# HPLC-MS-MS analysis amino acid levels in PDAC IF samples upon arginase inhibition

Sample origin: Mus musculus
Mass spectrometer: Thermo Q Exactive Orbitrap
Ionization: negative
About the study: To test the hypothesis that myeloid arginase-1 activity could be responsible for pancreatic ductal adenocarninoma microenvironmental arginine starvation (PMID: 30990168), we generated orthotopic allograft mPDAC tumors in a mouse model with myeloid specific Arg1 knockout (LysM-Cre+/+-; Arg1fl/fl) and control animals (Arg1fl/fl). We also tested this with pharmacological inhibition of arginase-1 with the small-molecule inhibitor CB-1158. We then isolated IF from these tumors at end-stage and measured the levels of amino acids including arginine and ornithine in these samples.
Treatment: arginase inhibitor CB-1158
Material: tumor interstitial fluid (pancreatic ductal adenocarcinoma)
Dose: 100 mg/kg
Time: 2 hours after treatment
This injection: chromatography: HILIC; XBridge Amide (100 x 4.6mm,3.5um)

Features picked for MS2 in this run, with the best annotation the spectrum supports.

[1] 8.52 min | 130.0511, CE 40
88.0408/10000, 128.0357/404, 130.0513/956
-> Ion formula C5H8NO3-; adduct and structure open. Likely class: Carboxylic acids and derivatives. Confidence 1.00.
Peak formulas, by exact mass: 88.0408 = C3H6NO2- | 130.0513 = C5H8NO3- precursor

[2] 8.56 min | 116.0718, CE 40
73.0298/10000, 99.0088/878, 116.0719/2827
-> Ion formula C5H10NO2-; adduct and structure open. Likely class: Carboxylic acids and derivatives. Confidence 1.00.
Peak formulas, by exact mass: 73.0298 = C3H5O2- | 116.0719 = C5H10NO2- precursor

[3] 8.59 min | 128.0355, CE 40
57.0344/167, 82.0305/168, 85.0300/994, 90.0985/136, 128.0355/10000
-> Ion formula C5H6NO3-; adduct and structure open. Confidence 0.98.
Peak formulas, by exact mass: 57.0344 = C3H5O- | 82.0305 = C4H4NO- | 85.0300 = C4H5O2- | 128.0355 = C5H6NO3- precursor

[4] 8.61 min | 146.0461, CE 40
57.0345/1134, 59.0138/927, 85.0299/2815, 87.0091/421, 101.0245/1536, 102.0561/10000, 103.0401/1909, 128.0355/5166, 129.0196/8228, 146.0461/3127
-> Ion formula C5H8NO4-; adduct and structure open. Confidence 1.00.
Peak formulas, by exact mass: 57.0345 = C3H5O- | 59.0138 = C2H3O2- | 85.0299 = C4H5O2- | 87.0091 = C3H3O3- | 101.0245 = C4H5O3- | 102.0561 = C4H8NO2- | 103.0401 = C4H7O3- | 128.0355 = C5H6NO3- | 129.0196 = C5H5O4- | 146.0461 = C5H8NO4- precursor

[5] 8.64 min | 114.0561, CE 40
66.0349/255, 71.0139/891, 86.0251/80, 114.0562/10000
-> Ion C5H8NO2-, likely [M-H]- of C5H9NO2; structure open. Confidence 0.98.
Ranked candidates for C5H9NO2 [M-H]-: 3-aminocyclobutane-1-carboxylic acid, NC1CC(C(=O)O)C1 (10%) | 4-methylazetidine-2-carboxylic acid, CC1CC(C(=O)O)N1 (5%) | 1-methylazetidine-2-carboxylic acid, CN1CCC1C(=O)O (4%) | 2-aminocyclobutane-1-carboxylic acid, NC1CCC1C(=O)O (4%) | other (77%)
Peak formulas, by exact mass: 66.0349 = C4H4N- | 71.0139 = C3H3O2- | 86.0251 = C3H4NO2- | 114.0562 = C5H8NO2- precursor
